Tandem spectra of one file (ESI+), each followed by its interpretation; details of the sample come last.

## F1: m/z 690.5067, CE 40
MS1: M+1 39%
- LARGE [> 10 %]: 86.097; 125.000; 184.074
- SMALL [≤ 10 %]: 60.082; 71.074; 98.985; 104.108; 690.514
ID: [M+H]+ of PC 29:1, C37H72NO8P (rule-based lipid annotation). Elutes at 4.1 min.

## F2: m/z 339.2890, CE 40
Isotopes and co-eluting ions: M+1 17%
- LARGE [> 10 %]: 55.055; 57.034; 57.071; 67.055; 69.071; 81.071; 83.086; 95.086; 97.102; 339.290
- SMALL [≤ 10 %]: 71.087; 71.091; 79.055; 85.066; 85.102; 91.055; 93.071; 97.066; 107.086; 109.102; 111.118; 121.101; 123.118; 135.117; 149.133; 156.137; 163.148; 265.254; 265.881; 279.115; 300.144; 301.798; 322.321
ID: The ion is C21H39O3+. May be an in-source fragment. Elutes at 4.2 min.

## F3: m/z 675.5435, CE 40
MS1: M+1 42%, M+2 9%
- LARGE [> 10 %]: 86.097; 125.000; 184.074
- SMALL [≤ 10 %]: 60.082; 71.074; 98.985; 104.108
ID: Fragment formulas: 184.074 C5H15NO4P+, 125.000 C2H6O4P+, 86.097 C5H12N+, 60.082 C3H10N+. Level 3: SM 32:1;O2 | C37H75N2O6P | [M+H]+. Elutes at 4.2 min.

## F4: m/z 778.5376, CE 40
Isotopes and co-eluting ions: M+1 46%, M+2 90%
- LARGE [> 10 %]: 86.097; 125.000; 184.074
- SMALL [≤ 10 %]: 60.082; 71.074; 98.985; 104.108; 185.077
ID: phosphatidylcholine; PC 36:6; C44H76NO8P; [M+H]+. Elutes at 4.2 min.

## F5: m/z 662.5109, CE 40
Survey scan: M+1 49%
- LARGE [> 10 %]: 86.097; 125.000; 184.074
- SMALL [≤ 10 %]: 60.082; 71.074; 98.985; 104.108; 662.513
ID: [M+H]+ of PC O-28:1, C36H72NO7P (rule-based lipid annotation). Elutes at 4.2 min.

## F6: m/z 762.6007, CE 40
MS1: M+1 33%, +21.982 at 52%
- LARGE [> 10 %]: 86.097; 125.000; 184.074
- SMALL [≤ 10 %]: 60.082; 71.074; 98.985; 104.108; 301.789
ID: Fragments are those of a phosphatidylcholine. Mass fits PC 34:0, C42H84NO8P, as [M+H]+. Elutes at 4.2 min.

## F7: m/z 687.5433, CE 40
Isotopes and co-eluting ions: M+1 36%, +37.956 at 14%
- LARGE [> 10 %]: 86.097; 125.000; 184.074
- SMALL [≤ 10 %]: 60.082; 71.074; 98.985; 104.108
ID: Lipid: SM 33:2;O2 (C38H75N2O6P, [M+H]+). Elutes at 4.2 min.

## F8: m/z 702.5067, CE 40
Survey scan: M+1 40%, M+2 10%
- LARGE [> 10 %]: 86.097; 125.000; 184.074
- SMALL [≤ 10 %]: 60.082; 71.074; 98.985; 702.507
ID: Peaks explained: 184.074 C5H15NO4P+, 125.000 C2H6O4P+, 86.097 C5H12N+, 60.082 C3H10N+. Fragments are those of a phosphatidylcholine. Mass fits PC 30:2, C38H72NO8P, as [M+H]+. Elutes at 4.2 min.

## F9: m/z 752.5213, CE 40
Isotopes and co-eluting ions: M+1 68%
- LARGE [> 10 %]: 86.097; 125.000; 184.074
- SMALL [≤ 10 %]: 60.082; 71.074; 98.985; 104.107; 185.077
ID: phosphatidylcholine; PC 34:5; C42H74NO8P; [M+H]+. Elutes at 4.2 min.

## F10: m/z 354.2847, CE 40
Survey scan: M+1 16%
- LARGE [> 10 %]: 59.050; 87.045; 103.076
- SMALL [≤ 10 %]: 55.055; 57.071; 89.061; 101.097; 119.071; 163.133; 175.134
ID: Peaks explained: 103.076 C5H11O2+, 87.045 C4H7O2+, 59.050 C3H7O+, 57.071 C4H9+. Likely formula C17H36O6 ([M+NH4]+, ion C17H40NO6+). Class: Organooxygen compounds. Elutes at 4.2 min.
Candidates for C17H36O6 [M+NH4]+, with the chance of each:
  CCCCOCCOCCOCOCCOCCOCCCC 0.38
  other 0.62

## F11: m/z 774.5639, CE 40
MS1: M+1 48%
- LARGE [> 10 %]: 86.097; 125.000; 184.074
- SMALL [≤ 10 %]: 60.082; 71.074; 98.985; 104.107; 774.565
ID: Fragment formulas: 184.074 C5H15NO4P+, 125.000 C2H6O4P+, 86.097 C5H12N+. The ion is C42H81NO9P+. Elutes at 4.2 min.

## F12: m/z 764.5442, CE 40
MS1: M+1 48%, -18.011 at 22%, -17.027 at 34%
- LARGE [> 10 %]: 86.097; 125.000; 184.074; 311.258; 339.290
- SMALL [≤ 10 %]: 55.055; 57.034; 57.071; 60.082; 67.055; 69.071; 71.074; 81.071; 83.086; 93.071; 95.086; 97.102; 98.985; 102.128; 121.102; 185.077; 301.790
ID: The ion is C40H79NO10P+. Class: Glycerophospholipids. Elutes at 4.2 min.

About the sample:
Organism: Homo sapiens; Rickettsia parkeri
MS platform: Thermo Q Exactive HF hybrid Orbitrap
Material: A549 cells
Strain: A549
Time: 4 days
Treatment: Rickettsia parkeri infection
Dataset: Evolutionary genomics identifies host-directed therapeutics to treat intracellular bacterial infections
